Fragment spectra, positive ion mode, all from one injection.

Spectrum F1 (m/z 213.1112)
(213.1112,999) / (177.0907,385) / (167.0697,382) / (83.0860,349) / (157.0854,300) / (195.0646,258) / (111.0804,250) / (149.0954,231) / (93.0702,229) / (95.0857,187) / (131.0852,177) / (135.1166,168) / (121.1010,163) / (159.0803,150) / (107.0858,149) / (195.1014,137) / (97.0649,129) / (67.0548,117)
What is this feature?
Ion formula C11H17O4+; adduct and structure open. RT 454 s.
Annotated peaks: 67.0548: C5H7+; 83.0860: C6H11+; 93.0702: C7H9+; 95.0857: C7H11+; 97.0649: C6H9O+; 107.0858: C8H11+; 111.0804: C7H11O+; 121.1010: C9H13+ loss of C2H4O4; 131.0852: C10H11+ loss of CH6O4; 135.1166: C10H15+ loss of CH2O4; 149.0954: C10H13O+ loss of CH2O2 + H2O; 157.0854: C8H13O3+ loss of C3H4O; 159.0803: C11H11O+ loss of 3 H2O; 167.0697: C9H11O3+ loss of C2H6O; 177.0907: C11H13O2+ loss of 2 H2O; 195.1014: C11H15O3+ loss of H2O; 213.1112: precursor

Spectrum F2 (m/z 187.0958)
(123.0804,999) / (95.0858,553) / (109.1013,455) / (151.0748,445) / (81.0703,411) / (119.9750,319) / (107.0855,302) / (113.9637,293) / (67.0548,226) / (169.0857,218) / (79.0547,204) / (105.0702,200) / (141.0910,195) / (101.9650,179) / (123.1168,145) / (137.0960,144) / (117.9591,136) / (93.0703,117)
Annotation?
Ion formula C9H15O4+; adduct and structure open. RT 414 s.
Annotated peaks: 67.0548: C5H7+; 79.0547: C6H7+; 81.0703: C6H9+; 93.0703: C7H9+ loss of C2H6O4; 95.0858: C7H11+ loss of C2H4O4; 105.0702: C8H9+ loss of CH6O4; 107.0855: C8H11+ loss of CH4O4; 109.1013: C8H13+ loss of CH2O4; 123.0804: C8H11O+ loss of CH2O2 + H2O; 141.0910: C8H13O2+ loss of CH2O2; 151.0748: C9H11O2+ loss of 2 H2O; 169.0857: C9H13O3+ loss of H2O

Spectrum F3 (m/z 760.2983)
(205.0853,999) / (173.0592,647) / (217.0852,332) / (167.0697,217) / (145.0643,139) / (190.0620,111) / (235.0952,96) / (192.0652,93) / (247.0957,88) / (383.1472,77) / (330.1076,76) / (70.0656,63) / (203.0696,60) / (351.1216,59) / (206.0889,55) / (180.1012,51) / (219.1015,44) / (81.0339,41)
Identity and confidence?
Ion formula C34H50NO18+; adduct and structure open. Class: Lignan glycosides. RT 440 s.
Annotated peaks: 81.0339: C5H5O+; 145.0643: C10H9O+; 167.0697: C9H11O3+; 173.0592: C11H9O2+; 180.1012: C10H14NO2+; 190.0620: C11H10O3+•; 192.0652: C10H10NO3+; 203.0696: C12H11O3+; 205.0853: C12H13O3+; 217.0852: C13H13O3+; 219.1015: C13H15O3+; 235.0952: C13H15O4+; 247.0957: C14H15O4+; 351.1216: C21H19O5+; 383.1472: C22H23O6+

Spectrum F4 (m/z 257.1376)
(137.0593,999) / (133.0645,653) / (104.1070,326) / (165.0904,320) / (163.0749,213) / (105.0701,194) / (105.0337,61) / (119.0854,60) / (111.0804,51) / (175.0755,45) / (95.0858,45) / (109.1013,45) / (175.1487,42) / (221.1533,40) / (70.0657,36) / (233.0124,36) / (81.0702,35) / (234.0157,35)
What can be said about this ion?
C13H21O5+; most likely C13H20O5 as [M+H]+. No structure assigned. RT 424 s.
Annotated peaks: 95.0858: C7H11+; 105.0337: C7H5O+; 105.0701: C8H9+; 109.1013: C8H13+; 111.0804: C7H11O+; 119.0854: C9H11+; 133.0645: C9H9O+; 137.0593: C8H9O2+; 163.0749: C10H11O2+ loss of C3H10O3; 165.0904: C10H13O2+ loss of C3H8O3; 175.0755: C11H11O2+ loss of C2H10O3
Structure candidates for C13H20O5 [M+H]+, most likely first: 2-[4-(3-Hydroxypropyl)-2-methoxyphenoxy]-1,3-propanediol, COc1cc(CCCO)ccc1OC(CO)CO, p=0.13; none of these, p=0.87

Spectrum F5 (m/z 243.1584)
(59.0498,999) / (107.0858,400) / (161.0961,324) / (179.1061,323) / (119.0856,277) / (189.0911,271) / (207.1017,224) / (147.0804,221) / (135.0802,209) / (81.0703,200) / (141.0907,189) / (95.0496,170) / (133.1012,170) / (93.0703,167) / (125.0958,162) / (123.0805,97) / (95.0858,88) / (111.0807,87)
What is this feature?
Ion formula C13H23O4+; adduct and structure open. RT 455 s.
Annotated peaks: 59.0498: C3H7O+; 81.0703: C6H9+; 93.0703: C7H9+; 95.0496: C6H7O+; 95.0858: C7H11+; 107.0858: C8H11+; 111.0807: C7H11O+; 119.0856: C9H11+; 123.0805: C8H11O+; 125.0958: C8H13O+; 133.1012: C10H13+; 141.0907: C8H13O2+; 147.0804: C10H11O+ loss of C3H12O3; 161.0961: C11H13O+ loss of C2H10O3; 179.1061: C11H15O2+ loss of C2H8O2

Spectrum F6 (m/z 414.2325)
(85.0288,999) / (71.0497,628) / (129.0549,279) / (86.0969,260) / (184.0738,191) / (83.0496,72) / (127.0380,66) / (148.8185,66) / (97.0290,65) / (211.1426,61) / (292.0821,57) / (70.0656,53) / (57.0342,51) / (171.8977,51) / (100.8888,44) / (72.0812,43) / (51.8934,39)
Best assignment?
Ion formula C17H36NO10+; adduct and structure open. Class: Fatty Acyls. RT 436 s.
Annotated peaks: 57.0342: C3H5O+; 71.0497: C4H7O+; 83.0496: C5H7O+; 85.0288: C4H5O2+; 97.0290: C5H5O2+; 127.0380: C6H7O3+; 129.0549: C6H9O3+; 184.0738: C9H12O4+•

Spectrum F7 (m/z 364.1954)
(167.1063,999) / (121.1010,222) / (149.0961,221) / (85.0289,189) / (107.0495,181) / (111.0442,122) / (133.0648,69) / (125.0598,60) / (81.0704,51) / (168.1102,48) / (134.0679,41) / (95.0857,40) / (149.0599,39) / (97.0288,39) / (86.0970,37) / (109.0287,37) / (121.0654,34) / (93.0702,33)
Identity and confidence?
Ion formula C16H30NO8+; adduct and structure open. RT 439 s.
Annotated peaks: 81.0704: C6H9+; 85.0289: C4H5O2+; 107.0495: C7H7O+; 111.0442: C6H7O2+; 121.1010: C9H13+; 125.0598: C7H9O2+; 133.0648: C9H9O+; 149.0961: C10H13O+; 167.1063: C10H15O2+

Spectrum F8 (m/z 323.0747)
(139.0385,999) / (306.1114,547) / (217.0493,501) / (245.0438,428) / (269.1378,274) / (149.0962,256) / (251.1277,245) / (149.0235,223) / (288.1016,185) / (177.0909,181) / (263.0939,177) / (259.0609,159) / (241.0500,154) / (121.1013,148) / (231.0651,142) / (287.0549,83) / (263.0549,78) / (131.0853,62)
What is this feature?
C15H15O8+; most likely C15H14O8 as [M+H]+. No structure assigned. RT 445 s.
Annotated peaks: 131.0853: C10H11+; 139.0385: C7H7O3+; 149.0235: C8H5O3+; 177.0909: C11H13O2+; 217.0493: C12H9O4+; 231.0651: C13H11O4+ loss of C2H4O4; 241.0500: C14H9O4+ loss of CH6O4; 245.0438: C13H9O5+ loss of C2H6O3; 259.0609: C14H11O5+ loss of CH2O2 + H2O; 263.0549: C13H11O6+ loss of C2H4O2; 287.0549: C15H11O6+ loss of 2 H2O
Structure candidates for C15H14O8 [M+H]+, most likely first: O=C(O)CC1OC(=O)C=C1C1Oc2cc(O)cc(O)c2CC1O, p=0.23; Leucodelphinidin, Oc1cc(O)c2c(c1)OC(c1cc(O)c(O)c(O)c1)C(O)C2O, p=0.12; O=C1C=C(C2Oc3cc(O)cc(O)c3CC2O)CC(C(=O)O)O1, p=0.10; Oc1cc(O)c(C2Oc3cc(O)cc(O)c3C(O)C2O)c(O)c1, p=0.06; none of these, p=0.49

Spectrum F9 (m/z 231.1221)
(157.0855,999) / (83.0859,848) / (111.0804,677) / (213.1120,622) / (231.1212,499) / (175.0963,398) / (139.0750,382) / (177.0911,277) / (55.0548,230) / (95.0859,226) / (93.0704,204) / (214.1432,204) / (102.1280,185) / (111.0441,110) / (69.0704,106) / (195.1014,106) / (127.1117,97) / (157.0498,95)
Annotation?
Ion formula C11H19O5+; adduct and structure open. RT 442 s.
Annotated peaks: 55.0548: C4H7+; 69.0704: C5H9+; 83.0859: C6H11+; 93.0704: C7H9+; 95.0859: C7H11+; 111.0441: C6H7O2+; 111.0804: C7H11O+; 127.1117: C8H15O+; 139.0750: C8H11O2+ loss of C3H8O3; 157.0498: C7H9O4+ loss of C4H10O; 157.0855: C8H13O3+ loss of C3H6O2; 175.0963: C8H15O4+ loss of C3H4O; 177.0911: C11H13O2+ loss of 3 H2O; 195.1014: C11H15O3+ loss of 2 H2O; 213.1120: C11H17O4+ loss of H2O; 231.1212: precursor

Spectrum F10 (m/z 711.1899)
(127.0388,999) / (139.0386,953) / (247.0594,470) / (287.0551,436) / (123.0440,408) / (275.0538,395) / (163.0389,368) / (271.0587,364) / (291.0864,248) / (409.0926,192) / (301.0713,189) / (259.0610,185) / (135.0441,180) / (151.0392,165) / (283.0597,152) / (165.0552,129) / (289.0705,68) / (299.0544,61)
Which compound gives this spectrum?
C35H35O16+; most likely C35H34O16 as [M+H]+. No structure assigned. Class: Flavonoids. RT 430 s.
Annotated peaks: 123.0440: C7H7O2+; 127.0388: C6H7O3+; 135.0441: C8H7O2+; 139.0386: C7H7O3+; 151.0392: C8H7O3+; 163.0389: C9H7O3+; 165.0552: C9H9O3+; 247.0594: C13H11O5+; 259.0610: C14H11O5+; 271.0587: C15H11O5+; 275.0538: C14H11O6+; 283.0597: C16H11O5+; 287.0551: C15H11O6+; 289.0705: C15H13O6+; 291.0864: C15H15O6+; 299.0544: C16H11O6+; 301.0713: C16H13O6+; 409.0926: C22H17O8+
Structure candidates for C35H34O16 [M+H]+, most likely first: Oc1cc(O)c2c(c1)OC(c1ccc(O)c(O)c1)C(OC1OCC(O)C(O)C1O)C2c1c(O)cc(O)c2c1OC(c1ccc(O)c(O)c1)C(O)C2 (in silico), p=0.16; Oc1cc(O)c2c(c1)OC(c1ccc(O)c(O)c1)C(O)C2c1c(OC2OCC(O)C(O)C2O)cc(O)c2c1OC(c1ccc(O)c(O)c1)C(O)C2, p=0.06; none of these, p=0.78

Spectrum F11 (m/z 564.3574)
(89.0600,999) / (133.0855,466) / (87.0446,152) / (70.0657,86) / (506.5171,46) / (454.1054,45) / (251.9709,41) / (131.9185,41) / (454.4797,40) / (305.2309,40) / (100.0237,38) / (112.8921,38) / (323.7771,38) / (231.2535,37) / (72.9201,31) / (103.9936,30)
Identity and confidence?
dodecaethylene glycol, OCCOCCOCCOCCOCCOCCOCCOCCOCCOCCOCCOCCO; C24H50O13, [M+NH4]+. No standard was run. Class: Organooxygen compounds. RT 440 s.
Annotated peaks: 87.0446: C4H7O2+; 89.0600: C4H9O2+; 133.0855: C6H13O3+
Structure candidates for C24H50O13 [M+NH4]+, most likely first: dodecaethylene glycol, OCCOCCOCCOCCOCCOCCOCCOCCOCCOCCOCCOCCO, p=0.92; none of these, p=0.08

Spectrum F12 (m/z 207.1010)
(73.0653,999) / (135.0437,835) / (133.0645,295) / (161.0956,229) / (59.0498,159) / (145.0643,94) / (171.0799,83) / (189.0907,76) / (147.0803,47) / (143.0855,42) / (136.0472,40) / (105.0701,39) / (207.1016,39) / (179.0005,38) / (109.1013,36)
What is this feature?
Ion formula C12H15O3+; adduct and structure open. RT 438 s.
Annotated peaks: 59.0498: C3H7O+; 73.0653: C4H9O+; 133.0645: C9H9O+ loss of C3H6O2; 135.0437: C8H7O2+ loss of C4H8O; 143.0855: C11H11+ loss of CH2O2 + H2O; 145.0643: C10H9O+ loss of C2H6O2; 147.0803: C10H11O+ loss of C2H4O2; 161.0956: C11H13O+ loss of CH2O2; 171.0799: C12H11O+ loss of 2 H2O; 189.0907: C12H13O2+ loss of H2O; 207.1016: precursor

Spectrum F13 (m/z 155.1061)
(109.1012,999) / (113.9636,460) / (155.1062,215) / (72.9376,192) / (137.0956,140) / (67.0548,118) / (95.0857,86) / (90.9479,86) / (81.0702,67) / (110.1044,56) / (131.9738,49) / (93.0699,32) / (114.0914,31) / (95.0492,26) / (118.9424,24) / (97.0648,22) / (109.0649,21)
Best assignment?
Ion formula C9H15O2+; adduct and structure open. May be an in-source fragment. RT 438 s.
Annotated peaks: 67.0548: C5H7+ loss of C4H8O2; 81.0702: C6H9+ loss of C3H6O2; 95.0857: C7H11+ loss of C2H4O2; 109.1012: C8H13+ loss of CH2O2; 137.0956: C9H13O+ loss of H2O; 155.1062: precursor

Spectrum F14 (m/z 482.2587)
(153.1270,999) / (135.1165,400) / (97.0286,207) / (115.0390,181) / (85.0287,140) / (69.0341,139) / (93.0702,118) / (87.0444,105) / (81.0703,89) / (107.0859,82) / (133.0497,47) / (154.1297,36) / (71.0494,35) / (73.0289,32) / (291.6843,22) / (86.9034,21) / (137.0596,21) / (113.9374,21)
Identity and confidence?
C21H40NO11+; most likely C21H36O11 as [M+NH4]+. No structure assigned. RT 455 s.
Annotated peaks: 69.0341: C4H5O+; 81.0703: C6H9+; 85.0287: C4H5O2+; 87.0444: C4H7O2+; 93.0702: C7H9+; 97.0286: C5H5O2+; 107.0859: C8H11+; 115.0390: C5H7O3+; 133.0497: C5H9O4+; 135.1165: C10H15+; 153.1270: C10H17O+
Structure candidates for C21H36O11 [M+NH4]+, most likely first: C=CC1(C)CCC(C(C)(C)OC2OC(COC3OCC(O)(CO)C3O)C(O)C(O)C2O)O1, p=0.13; CC1(C)C2CCC(O)(COC3OC(COC4OCC(O)(CO)C4O)C(O)C(O)C3O)C1C2, p=0.04; CC1(C)OC2(C)CCC1CC2OC1OC(COC2OCC(O)(CO)C2O)C(O)C(O)C1O, p=0.04; Linalool oxide D 3-[apiosyl-(1->6)-glucoside], C=CC1(C)CCC(OC2OC(COC3OCC(O)(CO)C3O)C(O)C(O)C2O)C(C)(C)O1, p=0.04; none of these, p=0.75

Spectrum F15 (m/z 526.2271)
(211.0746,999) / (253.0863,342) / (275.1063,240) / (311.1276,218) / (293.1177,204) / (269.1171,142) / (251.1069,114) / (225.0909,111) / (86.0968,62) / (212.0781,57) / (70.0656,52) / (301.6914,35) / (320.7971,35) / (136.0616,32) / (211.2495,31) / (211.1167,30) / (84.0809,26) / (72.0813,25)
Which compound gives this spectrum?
C25H36NO11+; most likely C25H32O11 as [M+NH4]+. No structure assigned. Class: Diarylheptanoids. RT 443 s.
Annotated peaks: 211.0746: C14H11O2+; 225.0909: C15H13O2+; 251.1069: C17H15O2+; 253.0863: C16H13O3+; 269.1171: C17H17O3+; 275.1063: C19H15O2+

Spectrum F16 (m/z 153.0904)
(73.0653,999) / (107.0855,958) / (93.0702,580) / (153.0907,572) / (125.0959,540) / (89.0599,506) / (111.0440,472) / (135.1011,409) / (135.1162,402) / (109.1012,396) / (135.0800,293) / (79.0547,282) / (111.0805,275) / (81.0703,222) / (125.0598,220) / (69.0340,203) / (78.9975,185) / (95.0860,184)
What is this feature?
Ion formula C9H13O2+; adduct and structure open. RT 453 s.
Annotated peaks: 69.0340: C4H5O+ loss of C5H8O; 73.0653: C4H9O+ loss of C5H4O; 79.0547: C6H7+ loss of C3H6O2; 81.0703: C6H9+ loss of C3H4O2; 93.0702: C7H9+ loss of C2H4O2; 95.0860: C7H11+ loss of C2H2O2; 107.0855: C8H11+ loss of CH2O2; 109.1012: C8H13+ loss of CO2; 111.0440: C6H7O2+ loss of C3H6; 111.0805: C7H11O+ loss of C2H2O; 125.0598: C7H9O2+ loss of C2H4; 125.0959: C8H13O+ loss of CO; 135.0800: C9H11O+ loss of H2O; 153.0907: precursor

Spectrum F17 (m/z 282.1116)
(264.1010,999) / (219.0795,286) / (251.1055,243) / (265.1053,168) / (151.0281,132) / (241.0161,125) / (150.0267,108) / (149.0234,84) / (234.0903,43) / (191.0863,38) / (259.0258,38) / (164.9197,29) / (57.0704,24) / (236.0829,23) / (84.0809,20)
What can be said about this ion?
C17H16NO3+; most likely C17H15NO3 as [M+H]+. No structure assigned. RT 440 s.
Annotated peaks: 149.0234: C8H5O3+; 219.0795: C16H11O+ loss of CH5NO2; 234.0903: C16H12NO+ loss of CH4O2; 264.1010: C17H14NO2+ loss of H2O
Structure candidates for C17H15NO3 [M+H]+, most likely first: Noroliveroline, OC1c2ccccc2-c2c3c(cc4c2C1NCC4)OCO3, p=0.22; ON1CCc2cc3c(c4c2C1Cc1ccccc1-4)OCO3 (in silico), p=0.07; CC1(O)c2ccccc2C2NC(=O)OC2c2ccccc21, p=0.06; OC(c1ccccc1)C1NC=Cc2cc3c(cc21)OCO3 (in silico), p=0.03; none of these, p=0.62

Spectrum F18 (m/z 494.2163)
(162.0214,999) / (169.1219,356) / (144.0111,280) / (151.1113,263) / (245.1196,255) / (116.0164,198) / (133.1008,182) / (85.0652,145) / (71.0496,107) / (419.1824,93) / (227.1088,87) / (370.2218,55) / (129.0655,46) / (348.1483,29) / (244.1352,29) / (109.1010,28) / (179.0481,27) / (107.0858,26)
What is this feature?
C20H36N3O9S+; most likely C20H35N3O9S as [M+H]+. No structure assigned. Class: Carboxylic acids and derivatives. RT 442 s.
Annotated peaks: 71.0496: C4H7O+; 85.0652: C5H9O+; 116.0164: C4H6NOS+; 129.0655: C5H9N2O2+; 133.1008: C10H13+; 144.0111: C5H6NO2S+; 151.1113: C10H15O+; 162.0214: C5H8NO3S+; 169.1219: C10H17O2+; 370.2218: C19H32NO6+; 419.1824: C18H31N2O7S+ loss of C2H5NO2
Structure candidates for C20H35N3O9S [M+H]+, most likely first: NC(CCC(=O)NC(CSC(CCCCCCCO)CC(=O)O)C(=O)NCC(=O)O)C(=O)O (in silico), p=0.18; none of these, p=0.82

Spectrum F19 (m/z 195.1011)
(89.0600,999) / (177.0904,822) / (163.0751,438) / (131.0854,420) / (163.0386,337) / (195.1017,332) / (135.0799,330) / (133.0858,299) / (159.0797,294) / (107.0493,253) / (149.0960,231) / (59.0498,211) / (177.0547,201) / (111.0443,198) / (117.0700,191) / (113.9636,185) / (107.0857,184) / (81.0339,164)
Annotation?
Ion formula C11H15O3+; adduct and structure open. RT 450 s.
Annotated peaks: 59.0498: C3H7O+; 81.0339: C5H5O+; 107.0493: C7H7O+ loss of C4H8O2; 107.0857: C8H11+ loss of C3H4O3; 111.0443: C6H7O2+ loss of C5H8O; 117.0700: C9H9+ loss of C2H6O3; 131.0854: C10H11+ loss of CH2O2 + H2O; 135.0799: C9H11O+ loss of C2H4O2; 149.0960: C10H13O+ loss of CH2O2; 159.0797: C11H11O+ loss of 2 H2O; 163.0751: C10H11O2+ loss of CH4O; 177.0904: C11H13O2+ loss of H2O; 195.1017: precursor

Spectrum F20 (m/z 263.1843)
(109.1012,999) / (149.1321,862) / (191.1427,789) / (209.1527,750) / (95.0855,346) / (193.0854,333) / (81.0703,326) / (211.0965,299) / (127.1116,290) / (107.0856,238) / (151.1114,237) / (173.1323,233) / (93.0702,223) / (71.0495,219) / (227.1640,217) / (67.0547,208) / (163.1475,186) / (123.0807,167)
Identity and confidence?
C13H27O5+; most likely C13H26O5 as [M+H]+. No structure assigned. RT 456 s.
Annotated peaks: 67.0547: C5H7+; 71.0495: C4H7O+; 81.0703: C6H9+; 93.0702: C7H9+; 95.0855: C7H11+; 107.0856: C8H11+; 109.1012: C8H13+; 123.0807: C8H11O+; 127.1116: C8H15O+; 149.1321: C11H17+; 151.1114: C10H15O+; 163.1475: C12H19+; 173.1323: C13H17+ loss of H10O5; 191.1427: C13H19O+ loss of H8O4; 209.1527: C13H21O2+ loss of 3 H2O; 227.1640: C13H23O3+ loss of 2 H2O

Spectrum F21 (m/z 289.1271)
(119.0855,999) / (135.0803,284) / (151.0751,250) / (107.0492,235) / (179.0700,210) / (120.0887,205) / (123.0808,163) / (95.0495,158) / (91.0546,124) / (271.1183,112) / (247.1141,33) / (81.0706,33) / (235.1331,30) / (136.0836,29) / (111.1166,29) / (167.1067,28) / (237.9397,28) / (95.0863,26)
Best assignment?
C13H21O7+; most likely C13H20O7 as [M+H]+. No structure assigned. RT 432 s.
Annotated peaks: 91.0546: C7H7+; 95.0495: C6H7O+; 107.0492: C7H7O+; 119.0855: C9H11+; 123.0808: C8H11O+; 135.0803: C9H11O+; 151.0751: C9H11O2+; 179.0700: C10H11O3+; 271.1183: C13H19O6+ loss of H2O
Structure candidates for C13H20O7 [M+H]+, most likely first: COC(=O)C1=C2CC(O)C(C)(O)C2C(OC)OC1OC, p=0.10; none of these, p=0.90

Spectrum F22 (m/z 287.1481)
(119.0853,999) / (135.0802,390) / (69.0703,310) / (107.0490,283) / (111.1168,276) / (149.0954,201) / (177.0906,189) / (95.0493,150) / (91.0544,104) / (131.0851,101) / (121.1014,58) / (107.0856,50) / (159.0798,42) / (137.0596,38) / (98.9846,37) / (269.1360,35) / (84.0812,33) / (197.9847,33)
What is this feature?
C14H23O6+; most likely C14H22O6 as [M+H]+. No structure assigned. RT 439 s.
Annotated peaks: 69.0703: C5H9+; 91.0544: C7H7+; 95.0493: C6H7O+; 107.0490: C7H7O+; 107.0856: C8H11+; 111.1168: C8H15+; 119.0853: C9H11+; 121.1014: C9H13+; 131.0851: C10H11+; 135.0802: C9H11O+; 149.0954: C10H13O+; 159.0798: C11H11O+; 177.0906: C11H13O2+

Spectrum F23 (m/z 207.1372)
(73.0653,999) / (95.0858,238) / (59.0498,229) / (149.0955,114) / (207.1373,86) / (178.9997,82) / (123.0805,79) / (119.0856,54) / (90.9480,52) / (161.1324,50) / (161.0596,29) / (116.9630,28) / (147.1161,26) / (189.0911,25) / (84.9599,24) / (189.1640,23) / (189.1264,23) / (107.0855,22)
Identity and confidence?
Ion formula C13H19O2+; adduct and structure open. RT 420 s.
Annotated peaks: 59.0498: C3H7O+; 73.0653: C4H9O+; 95.0858: C7H11+; 119.0856: C9H11+ loss of C4H8O2; 123.0805: C8H11O+ loss of C5H8O; 149.0955: C10H13O+ loss of C3H6O; 161.1324: C12H17+ loss of CH2O2; 207.1373: precursor

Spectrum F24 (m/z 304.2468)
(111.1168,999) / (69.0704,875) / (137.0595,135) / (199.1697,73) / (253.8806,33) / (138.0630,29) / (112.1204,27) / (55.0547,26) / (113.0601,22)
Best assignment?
Ion formula C16H34NO4+; adduct and structure open. Class: Carboxylic acids and derivatives. RT 411 s.
Annotated peaks: 69.0704: C5H9+; 111.1168: C8H15+; 137.0595: C8H9O2+; 199.1697: C12H23O2+

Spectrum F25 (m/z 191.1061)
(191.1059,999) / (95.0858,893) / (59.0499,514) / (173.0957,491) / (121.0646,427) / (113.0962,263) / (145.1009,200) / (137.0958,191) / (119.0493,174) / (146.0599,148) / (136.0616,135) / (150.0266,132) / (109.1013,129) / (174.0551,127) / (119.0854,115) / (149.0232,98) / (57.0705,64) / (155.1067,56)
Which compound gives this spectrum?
Ion formula C12H15O2+; adduct and structure open. RT 417 s.
Annotated peaks: 57.0705: C4H9+; 59.0499: C3H7O+; 95.0858: C7H11+ loss of C5H4O2; 109.1013: C8H13+ loss of C4H2O2; 119.0493: C8H7O+ loss of C4H8O; 119.0854: C9H11+ loss of C3H4O2; 121.0646: C8H9O+ loss of C4H6O; 137.0958: C9H13O+ loss of C3H2O; 145.1009: C11H13+ loss of CH2O2; 173.0957: C12H13O+ loss of H2O; 191.1059: precursor

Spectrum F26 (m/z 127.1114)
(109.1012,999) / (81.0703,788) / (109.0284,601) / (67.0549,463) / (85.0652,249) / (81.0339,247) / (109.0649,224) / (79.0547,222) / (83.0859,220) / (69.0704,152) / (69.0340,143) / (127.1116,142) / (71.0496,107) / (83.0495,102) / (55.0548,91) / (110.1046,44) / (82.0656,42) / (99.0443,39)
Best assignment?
C8H15O+; most likely C8H14O as [M+H]+. No structure assigned. RT 453 s.
Annotated peaks: 55.0548: C4H7+ loss of C4H8O; 67.0549: C5H7+ loss of C3H8O; 69.0340: C4H5O+ loss of C4H10; 69.0704: C5H9+ loss of C3H6O; 71.0496: C4H7O+ loss of C4H8; 79.0547: C6H7+ loss of C2H8O; 81.0703: C6H9+ loss of C2H6O; 83.0495: C5H7O+ loss of C3H8; 83.0859: C6H11+ loss of C2H4O; 85.0652: C5H9O+ loss of C3H6; 109.1012: C8H13+ loss of H2O; 127.1116: precursor

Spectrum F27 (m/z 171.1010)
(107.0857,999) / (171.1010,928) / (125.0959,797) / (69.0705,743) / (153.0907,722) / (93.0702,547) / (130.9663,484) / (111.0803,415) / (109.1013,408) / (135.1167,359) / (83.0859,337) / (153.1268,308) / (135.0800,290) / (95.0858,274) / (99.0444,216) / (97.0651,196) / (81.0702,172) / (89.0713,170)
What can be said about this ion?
C9H15O3+; most likely C9H14O3 as [M+H]+. No structure assigned. RT 416 s.
Annotated peaks: 69.0705: C5H9+; 81.0702: C6H9+ loss of C3H6O3; 83.0859: C6H11+ loss of C3H4O3; 93.0702: C7H9+ loss of C2H6O3; 95.0858: C7H11+ loss of C2H4O3; 97.0651: C6H9O+ loss of C3H6O2; 99.0444: C5H7O2+ loss of C4H8O; 107.0857: C8H11+ loss of CH2O2 + H2O; 109.1013: C8H13+ loss of CH2O3; 111.0803: C7H11O+ loss of C2H4O2; 125.0959: C8H13O+ loss of CH2O2; 135.0800: C9H11O+ loss of 2 H2O; 153.0907: C9H13O2+ loss of H2O; 171.1010: precursor
Structure candidates for C9H14O3 [M+H]+, most likely first: 4-hydroxybut-2-enyl 2-methylbut-2-enoate, CC=C(C)C(=O)OCC=CCO, p=0.19; Myrotheciumone A, CC1C2CC(=O)OC2CC1(C)O, p=0.05; none of these, p=0.76

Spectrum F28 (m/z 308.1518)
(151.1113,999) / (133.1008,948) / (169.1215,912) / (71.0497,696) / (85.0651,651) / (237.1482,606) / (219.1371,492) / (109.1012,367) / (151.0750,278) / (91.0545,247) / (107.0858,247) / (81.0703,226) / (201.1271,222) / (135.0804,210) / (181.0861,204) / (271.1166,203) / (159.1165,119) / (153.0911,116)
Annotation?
Ion formula C13H26NO5S+; adduct and structure open. RT 431 s.
Annotated peaks: 71.0497: C4H7O+; 81.0703: C6H9+; 85.0651: C5H9O+; 91.0545: C7H7+; 107.0858: C8H11+; 109.1012: C8H13+; 133.1008: C10H13+; 135.0804: C9H11O+; 151.0750: C9H11O2+; 151.1113: C10H15O+; 153.0911: C9H13O2+; 159.1165: C12H15+; 169.1215: C10H17O2+; 181.0861: C10H13O3+

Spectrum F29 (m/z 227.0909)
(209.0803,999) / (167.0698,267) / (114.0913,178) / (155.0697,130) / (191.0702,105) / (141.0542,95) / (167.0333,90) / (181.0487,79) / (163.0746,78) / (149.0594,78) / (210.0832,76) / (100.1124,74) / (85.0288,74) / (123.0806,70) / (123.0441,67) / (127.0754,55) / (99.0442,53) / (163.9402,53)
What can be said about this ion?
C11H15O5+; most likely C11H14O5 as [M+H]+. No structure assigned. RT 434 s.
Annotated peaks: 85.0288: C4H5O2+; 99.0442: C5H7O2+; 123.0441: C7H7O2+; 123.0806: C8H11O+; 127.0754: C7H11O2+; 141.0542: C7H9O3+ loss of C4H6O2; 149.0594: C9H9O2+ loss of C2H6O3; 155.0697: C8H11O3+ loss of C3H4O2; 163.0746: C10H11O2+ loss of CH2O2 + H2O; 167.0333: C8H7O4+ loss of C3H8O; 167.0698: C9H11O3+ loss of C2H4O2; 181.0487: C9H9O4+ loss of C2H6O; 191.0702: C11H11O3+ loss of 2 H2O; 209.0803: C11H13O4+ loss of H2O

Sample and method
Organisms in the study include: Bacteria, Fungi
Acquired on: Q Exactive Plus
Material: building material coupon swab
Setting: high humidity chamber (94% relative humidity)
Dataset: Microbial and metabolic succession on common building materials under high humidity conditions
